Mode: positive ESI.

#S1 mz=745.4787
745.4780 ... 67 <C41H71NaO8P+ (precursor)>
743.4622 ... 5
637.4791 ... 3
621.4767 ... 5
620.4720 ... 28
619.4689 ... 58
618.4597 ... 2
617.4562 ... 6
599.4948 ... 7
598.4912 ... 12
597.4876 ... 23
595.4748 ... 2
485.2635 ... 3
467.2528 ... 6 <C23H41NaO6P+>
465.2376 ... 8
263.2362 ... 2
167.0073 ... 9 <C2H9NaO5P+>
150.0005 ... 2
148.9973 ... 100 <C2H7NaO4P+>
121.1009 ... 2
107.0850 ... 2
95.0855 ... 2
81.0709 ... 2
Which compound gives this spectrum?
Ion C41H71NaO8P+, likely [M+Na]+ of C41H71O8P; structure open. Class: Glycerophospholipids. Confidence 0.95. RT 582 s.
Candidates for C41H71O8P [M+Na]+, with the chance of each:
CCC=CCC=CCC=CCCCCCCCC(=O)OC(COC(=O)CCCCCCCC=CCC=CCCCCC)COP(=O)(O)OCC: 0.30
something else: 0.70

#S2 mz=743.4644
743.4670 ... 97 <C41H69NaO8P+ (precursor)>
636.4699 ... 5
635.4673 ... 5
619.4620 ... 10
618.4597 ... 38
618.3903 ... 4
617.4521 ... 84
600.5112 ... 4
597.4772 ... 12
596.4728 ... 17
595.4708 ... 37
575.5015 ... 5
483.2559 ... 5
466.2392 ... 5
465.2371 ... 21 <C23H39NaO6P+>
261.2180 ... 6 <C16H30NaO+>
184.0729 ... 6
167.0071 ... 12
149.1319 ... 5 <C11H17+>
148.9979 ... 100 <C2H7NaO4P+>
135.1201 ... 4
121.1011 ... 9
109.1003 ... 4 <C8H13+>
105.0685 ... 6
What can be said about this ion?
Ion C41H69NaO8P+, likely [M+Na]+ of C41H69O8P; structure open. Class: Glycerophospholipids. Confidence 0.96. RT 460 s.
Candidates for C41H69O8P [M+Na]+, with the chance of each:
CCC=CCC=CCC=CCCCCCCCC(=O)OCC(COP(=O)(O)OCC)OC(=O)CCCCCCCC=CCC=CCC=CCC: 0.30
CCC=CCC=CCC=CCCCCCCCCCC(=O)OC(COC(=O)CCCCCC=CCC=CCC=CCC)COP(=O)(O)OCC: 0.11
something else: 0.59

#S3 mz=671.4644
575.4958 ... 8
574.4940 ... 33 <C37H66O4+•>
573.4869 ... 100 <C37H65O4+ (H3PO4 lost)>
573.3749 ... 4
545.4548 ... 7 <C35H61O4+>
393.2422 ... 4
335.2542 ... 9
317.2493 ... 6 <C21H33O2+>
314.2736 ... 5
313.2758 ... 12 <C19H37O3+>
262.2224 ... 4
261.2214 ... 27 <C18H29O+>
244.2150 ... 3
243.2086 ... 7
239.2339 ... 6
177.1619 ... 4
161.1345 ... 3
159.1187 ... 3
155.0110 ... 6 <C3H8O5P+>
153.1281 ... 3
149.1333 ... 9 <C11H17+>
145.1013 ... 3
137.1358 ... 3
135.1174 ... 11 <C10H15+>
121.1004 ... 7
119.0865 ... 3
109.1011 ... 3
107.0852 ... 4 <C8H11+>
98.9847 ... 3
95.0854 ... 9 <C7H11+>
93.0709 ... 4
Identity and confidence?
Ion C37H68O8P+, likely [M+H]+ of C37H67O8P; structure open. Class: Glycerophospholipids. Confidence 0.97. RT 558 s.

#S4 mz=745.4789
745.4792 ... 74 <C41H71NaO8P+ (precursor)>
743.4608 ... 6
637.4784 ... 3
621.4775 ... 6
620.4732 ... 26
619.4696 ... 64
618.4556 ... 2
617.4559 ... 5
599.4954 ... 9
598.4902 ... 12
597.4889 ... 25
595.4738 ... 2
485.2647 ... 2
467.2539 ... 6
466.2416 ... 3
465.2394 ... 8
263.2368 ... 3
261.2211 ... 2
167.0076 ... 9 <C2H9NaO5P+>
149.9998 ... 3
148.9972 ... 100 <C2H7NaO4P+>
135.1174 ... 2
121.1011 ... 3
109.1012 ... 2
95.0861 ... 4
Which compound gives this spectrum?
Ion C41H71NaO8P+, likely [M+Na]+ of C41H71O8P; structure open. Class: Glycerophospholipids. Confidence 0.95. RT 550 s.
Candidates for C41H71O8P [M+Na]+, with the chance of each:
CCC=CCC=CCC=CCCCCCCCC(=O)OC(COC(=O)CCCCCCCC=CCC=CCCCCC)COP(=O)(O)OCC: 0.30
something else: 0.70

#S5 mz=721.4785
721.4776 ... 81 <C39H71NaO8P+ (precursor)>
613.4783 ... 3
597.4744 ... 5
596.4720 ... 26
595.4700 ... 61
575.4954 ... 4
574.4897 ... 13
573.4877 ... 36
573.4282 ... 3
466.2385 ... 3
465.2364 ... 11 <C23H39NaO6P+>
461.2592 ... 3
443.2560 ... 4
239.2361 ... 3
167.0083 ... 10 <C2H9NaO5P+>
148.9972 ... 100 <C2H7NaO4P+>
121.1012 ... 4
109.1024 ... 3
95.0853 ... 2
Identity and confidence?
Ion C39H71NaO8P+, likely [M+Na]+ of C39H71O8P; structure open. Class: Glycerophospholipids. Confidence 0.99. RT 647 s.
Candidates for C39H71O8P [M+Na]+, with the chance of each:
CCC=CCC=CCC=CCCCCCCCC(=O)OC(COC(=O)CCCCCCCCCCCCCCC)COP(=O)(O)OCC: 0.30
CCC=CCC=CCC=CCCCCCCCC(=O)OCC(COP(=O)(O)OCC)OC(=O)CCCCCCCCCCCCCCC (in silico): 0.06
CCCCC=CCCCCCCCC(=O)OCC(COP(=O)(O)OCC)OC(=O)CCCCCCCCCC=CCC=CCCCCC: 0.05
something else: 0.59

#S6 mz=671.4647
575.4971 ... 12
574.4931 ... 44
573.4879 ... 100 <C37H65O4+ (H3PO4 lost)>
546.4680 ... 9
545.4546 ... 23 <C35H61O4+>
335.2582 ... 10 <C21H35O3+>
333.2385 ... 4
317.2487 ... 11 <C21H33O2+>
313.2726 ... 20 <C19H37O3+>
262.2271 ... 6
261.2225 ... 29 <C18H29O+>
239.2371 ... 14 <C16H31O+>
233.2261 ... 4
187.1443 ... 3
183.0422 ... 4 <C5H12O5P+>
173.1313 ... 4
163.1487 ... 4 <C12H19+>
161.1284 ... 3
159.1148 ... 3
155.0123 ... 8
151.1523 ... 3
149.1313 ... 6
147.1152 ... 3
145.1027 ... 5
137.1338 ... 4
135.1162 ... 9 <C10H15+>
133.1020 ... 3
123.1152 ... 4
121.1017 ... 9
119.0849 ... 6 <C9H11+>
109.0996 ... 9
98.9856 ... 3
95.0829 ... 4
93.0709 ... 4 <C7H9+>
91.0513 ... 3
81.0723 ... 3
Which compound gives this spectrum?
Ion C37H68O8P+, likely [M+H]+ of C37H67O8P; structure open. Class: Glycerophospholipids. Confidence 0.95. RT 525 s.

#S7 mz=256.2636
256.2632 ... 100 <C16H34NO+ (precursor)>
172.1691 ... 2 <C10H22NO+ (C6H12 lost)>
130.1255 ... 2
116.1068 ... 5 <C6H14NO+>
102.0911 ... 6 <C5H12NO+>
88.0767 ... 16 <C4H10NO+>
74.0601 ... 2 <C3H8NO+>
What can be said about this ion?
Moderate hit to Palmitamide, CCCCCCCCCCCCCCCC(N)=O; C16H33NO as [M+H]+. The formula is firmer than the structure. The spectrum does not place double bonds or branches. Compound class: Lipids and lipid-like molecules > Fatty Acyls. RT 478 s.

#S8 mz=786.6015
786.6017 ... 6 <C44H85NO8P+ (precursor)>
784.4393 ... 3
783.5758 ... 3
783.4379 ... 4
599.4921 ... 2
598.4902 ... 21
597.4899 ... 25
337.2732 ... 2
185.0736 ... 4
184.0733 ... 100 <C5H15NO4P+>
183.0412 ... 2
95.0859 ... 2
Best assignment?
Lipid: PC 36:2 (C44H84NO8P, [M+H]+). Only the total of carbons and double bonds is known. RT 564 s.

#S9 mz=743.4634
743.4636 ... 81 <C41H69NaO8P+ (precursor)>
740.4299 ... 4
636.4764 ... 2
635.4706 ... 4 <C41H63O5+>
619.4601 ... 7
618.4560 ... 40
617.4515 ... 81
617.3666 ... 6
599.5079 ... 2
598.4828 ... 3
597.4838 ... 8
596.4732 ... 13
595.4733 ... 21
575.5009 ... 3
466.2407 ... 7
465.2358 ... 17 <C23H39NaO6P+>
336.2611 ... 3
335.2500 ... 2
261.2220 ... 3
184.0707 ... 7
183.0429 ... 2
167.0083 ... 10 <C2H9NaO5P+>
161.1287 ... 2
150.0011 ... 3
149.1324 ... 3
148.9975 ... 100 <C2H7NaO4P+>
148.1205 ... 2
147.1197 ... 3
145.1046 ... 2
135.1163 ... 5 <C10H15+>
123.1155 ... 2
121.1015 ... 7
119.0868 ... 2
109.1010 ... 3
107.0853 ... 3
95.0855 ... 5 <C7H11+>
Best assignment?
Ion C41H69NaO8P+, likely [M+Na]+ of C41H69O8P; structure open. Class: Glycerophospholipids. Confidence 0.96. RT 493 s.
Candidates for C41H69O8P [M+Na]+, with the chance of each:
CCC=CCC=CCC=CCCCCCCCC(=O)OCC(COP(=O)(O)OCC)OC(=O)CCCCCCCC=CCC=CCC=CCC: 0.30
CCC=CCC=CCC=CCCCCCCCCCC(=O)OC(COC(=O)CCCCCC=CCC=CCC=CCC)COP(=O)(O)OCC: 0.11
something else: 0.59

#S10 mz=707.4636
707.4628 ... 67 <C38H69NaO8P+ (precursor)>
609.4874 ... 3
599.4492 ... 4
585.4896 ... 3
583.4603 ... 6
582.4584 ... 31
582.3869 ... 3
581.4520 ... 61
580.5342 ... 4
561.4844 ... 10 <C34H66NaO4+>
560.4786 ... 12
559.4710 ... 36
467.2487 ... 3
465.2393 ... 7 <C23H39NaO6P+>
447.2437 ... 2
429.2368 ... 7 <C20H39NaO6P+>
261.2191 ... 3
225.2217 ... 4 <C15H29O+>
183.0423 ... 3
167.0076 ... 10 <C2H9NaO5P+>
149.1330 ... 2
148.9971 ... 100 <C2H7NaO4P+>
Identity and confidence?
Ion C38H69NaO8P+, likely [M+Na]+ of C38H69O8P; structure open. Class: Glycerophospholipids. Confidence 0.98. RT 592 s.
Candidates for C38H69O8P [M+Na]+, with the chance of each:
CCC=CCC=CCC=CCCCCCCCC(=O)OC(COC(=O)CCCCCCCCCCCCCC)COP(=O)(O)OCC: 0.48
CCC=CCC=CCC=CCCCCCCCC(=O)OCC(COP(=O)(O)OCC)OC(=O)CCCCCCCCCCCCCC (in silico): 0.03
something else: 0.49

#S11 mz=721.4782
721.4788 ... 83 <C39H71NaO8P+ (precursor)>
719.4661 ... 6
613.4774 ... 3
600.5093 ... 5
599.5059 ... 16
598.4902 ... 23
597.4888 ... 68 <C37H66NaO4+>
596.4741 ... 32
595.4683 ... 72
593.4519 ... 4
575.4929 ... 8
574.4939 ... 17
573.4891 ... 31
465.2392 ... 7 <C23H39NaO6P+>
337.2762 ... 7 <C21H37O3+>
335.2584 ... 9
263.2378 ... 6 <C18H31O+>
261.2205 ... 10
243.2128 ... 4
183.0412 ... 8
175.1464 ... 5
167.0068 ... 8
163.1471 ... 5
161.1336 ... 5 <C12H17+>
148.9969 ... 100 <C2H7NaO4P+>
137.1335 ... 4
135.1165 ... 7 <C10H15+>
131.0876 ... 4
123.1152 ... 4
121.1014 ... 7
109.1017 ... 7 <C8H13+>
107.0864 ... 4 <C8H11+>
105.0698 ... 3
95.0861 ... 8 <C7H11+>
93.0707 ... 4 <C7H9+>
81.0715 ... 7
Which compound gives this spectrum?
Ion C39H71NaO8P+, likely [M+Na]+ of C39H71O8P; structure open. Class: Glycerophospholipids. Confidence 0.95. RT 610 s.
Candidates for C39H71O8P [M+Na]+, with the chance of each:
CCC=CCC=CCC=CCCCCCCCC(=O)OC(COC(=O)CCCCCCCCCCCCCCC)COP(=O)(O)OCC: 0.30
CCC=CCC=CCC=CCCCCCCCC(=O)OCC(COP(=O)(O)OCC)OC(=O)CCCCCCCCCCCCCCC (in silico): 0.06
CCCCC=CCCCCCCCC(=O)OCC(COP(=O)(O)OCC)OC(=O)CCCCCCCCCC=CCC=CCCCCC: 0.05
something else: 0.59

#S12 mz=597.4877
597.4874 ... 100 <C39H65O4+ (precursor)>
595.4680 ... 5
595.3387 ... 3
319.2612 ... 3
263.2357 ... 15
261.2219 ... 13 <C18H29O+>
243.2134 ... 3
175.1463 ... 9
173.1351 ... 4
163.1461 ... 3
161.1341 ... 6
159.1153 ... 3
153.1256 ... 3
151.1500 ... 3
149.1333 ... 11 <C11H17+>
147.1174 ... 6 <C11H15+>
145.0992 ... 3
137.1327 ... 9 <C10H17+>
135.1171 ... 19 <C10H15+>
133.1013 ... 7 <C10H13+>
131.0856 ... 3 <C10H11+>
123.1146 ... 15
121.1012 ... 17
119.0846 ... 10
117.0695 ... 4 <C9H9+>
109.1017 ... 18 <C8H13+>
107.0849 ... 13 <C8H11+>
105.0715 ... 4
95.0857 ... 21 <C7H11+>
93.0704 ... 11 <C7H9+>
91.0547 ... 4 <C7H7+>
83.0861 ... 5 <C6H11+>
81.0699 ... 15 <C6H9+>
79.0556 ... 5
69.0725 ... 3
67.0568 ... 4
Which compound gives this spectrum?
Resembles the [M+H]+ spectrum of DG 36:6 (m/z 613.4827); the precursor differs by -O. Ion C39H65O4+, neutral C39H64O4. Most simply one oxygen fewer (a deoxy form), position undetermined. The link is tentative. May be an in-source fragment of S8. RT 566 s.

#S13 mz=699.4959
575.4942 ... 8
574.4911 ... 40
573.4869 ... 100 <C37H65O4+>
559.4740 ... 3
335.2585 ... 6 <C21H35O3+>
317.2480 ... 3
314.2769 ... 2
313.2742 ... 13 <C19H37O3+>
262.2231 ... 2
261.2198 ... 9
239.2364 ... 8 <C16H31O+>
201.0509 ... 2
183.0416 ... 12 <C5H12O5P+>
161.1312 ... 2
155.0107 ... 2
149.1326 ... 3
148.9972 ... 2
147.1170 ... 3
135.1170 ... 7 <C10H15+>
123.1164 ... 3
121.1011 ... 4
109.1008 ... 4 <C8H13+>
107.0852 ... 2
95.0855 ... 4 <C7H11+>
85.1022 ... 3
81.0709 ... 2
Identity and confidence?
Ion C39H72O8P+, likely [M+H]+ of C39H71O8P; structure open. Class: Glycerophospholipids. Confidence 0.98. RT 613 s.
Candidates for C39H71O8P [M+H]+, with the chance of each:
CCC=CCC=CCC=CCCCCCCCC(=O)OC(COC(=O)CCCCCCCCCCCCCCC)COP(=O)(O)OCC: 0.30
CCC=CCC=CCC=CCCCCCCCC(=O)OCC(COP(=O)(O)OCC)OC(=O)CCCCCCCCCCCCCCC (in silico): 0.04
something else: 0.66

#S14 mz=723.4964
721.5479 ... 3
599.4972 ... 10
598.4909 ... 44
597.4879 ... 100
596.4766 ... 11
595.4750 ... 29 <C39H63O4+>
585.4852 ... 7 <C38H65O4+>
338.2750 ... 3
337.2733 ... 8 <C21H37O3+>
336.2615 ... 4
335.2584 ... 14 <C21H35O3+>
317.2476 ... 7 <C21H33O2+>
263.2365 ... 8 <C18H31O+>
261.2209 ... 9 <C18H29O+>
243.2096 ... 4
201.0547 ... 3
183.0419 ... 10 <C5H12O5P+>
173.1338 ... 3
163.1498 ... 3
161.1341 ... 4
159.1149 ... 4
155.0096 ... 3
149.1323 ... 4 <C11H17+>
148.9981 ... 2
147.1167 ... 4 <C11H15+>
137.1313 ... 3
135.1162 ... 9 <C10H15+>
133.1012 ... 6 <C10H13+>
127.0144 ... 3
121.1006 ... 8
109.1006 ... 6 <C8H13+>
107.0856 ... 7 <C8H11+>
95.0870 ... 6
93.0702 ... 5 <C7H9+>
83.0869 ... 3
81.0700 ... 6 <C6H9+>
Annotation?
Ion C41H72O8P+, likely [M+H]+ of C41H71O8P; structure open. Confidence 0.98. RT 605 s.
Candidates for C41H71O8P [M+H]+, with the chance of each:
CCC=CCC=CCC=CCCCCCCCC(=O)OC(COC(=O)CCCCCCCC=CCC=CCCCCC)COP(=O)(O)OCC: 0.30
something else: 0.70

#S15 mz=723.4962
599.4937 ... 9
598.4913 ... 46
597.4883 ... 100
596.4739 ... 3
595.4716 ... 7
338.2769 ... 2
337.2726 ... 12 <C21H37O3+>
336.2611 ... 2
335.2575 ... 10 <C21H35O3+>
317.2484 ... 4
263.2369 ... 8 <C18H31O+>
262.2247 ... 2
261.2212 ... 9 <C18H29O+>
245.2264 ... 3
201.0526 ... 3
183.0414 ... 11 <C5H12O5P+>
175.1484 ... 3
163.1484 ... 3
161.1325 ... 4
159.1172 ... 2
155.0112 ... 3
149.1326 ... 5 <C11H17+>
147.1176 ... 2
137.1324 ... 3
135.1170 ... 7 <C10H15+>
133.1013 ... 3
127.0152 ... 3
123.1168 ... 4
121.1013 ... 7
119.0854 ... 2
109.1007 ... 5 <C8H13+>
107.0863 ... 4
95.0860 ... 7 <C7H11+>
93.0699 ... 5 <C7H9+>
81.0706 ... 4 <C6H9+>
What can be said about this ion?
Ion C41H72O8P+, likely [M+H]+ of C41H71O8P; structure open. Confidence 0.99. RT 577 s.
Candidates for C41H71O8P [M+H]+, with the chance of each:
CCC=CCC=CCC=CCCCCCCCC(=O)OC(COC(=O)CCCCCCCC=CCC=CCCCCC)COP(=O)(O)OCC: 0.30
something else: 0.70

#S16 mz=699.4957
575.4987 ... 5
574.4915 ... 50
573.4871 ... 100 <C37H65O4+>
573.3951 ... 5 <C31H58O7P+>
336.2566 ... 4
335.2531 ... 9
317.2479 ... 4
313.2733 ... 16 <C19H37O3+>
261.2224 ... 12 <C18H29O+>
243.2124 ... 4
239.2374 ... 7 <C16H31O+>
183.0424 ... 11 <C5H12O5P+>
161.1351 ... 3
159.1138 ... 3
155.0107 ... 5 <C3H8O5P+>
149.1331 ... 5 <C11H17+>
137.1333 ... 5 <C10H17+>
135.1180 ... 12 <C10H15+>
133.1016 ... 2
127.0165 ... 3
121.1007 ... 3
109.1018 ... 4
107.0832 ... 3
105.0703 ... 2
95.0847 ... 5 <C7H11+>
93.0692 ... 3
91.0549 ... 3
81.0702 ... 2
Best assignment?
Ion C39H72O8P+, likely [M+H]+ of C39H71O8P; structure open. Class: Glycerophospholipids. Confidence 0.98. RT 646 s.
Candidates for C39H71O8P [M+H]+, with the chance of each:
CCC=CCC=CCC=CCCCCCCCC(=O)OC(COC(=O)CCCCCCCCCCCCCCC)COP(=O)(O)OCC: 0.30
CCC=CCC=CCC=CCCCCCCCC(=O)OCC(COP(=O)(O)OCC)OC(=O)CCCCCCCCCCCCCCC (in silico): 0.04
something else: 0.66

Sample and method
Source given for the study: food metagenome
Instrument: maXis
Preparation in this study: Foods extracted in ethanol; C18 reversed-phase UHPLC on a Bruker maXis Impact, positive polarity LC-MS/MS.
This injection: material: food; extract: ethanol; dose: 10x dilution; method: C18 RP-UHPLC, positive mode, maXis Impact
Data set: FOOD Project - Plate 1
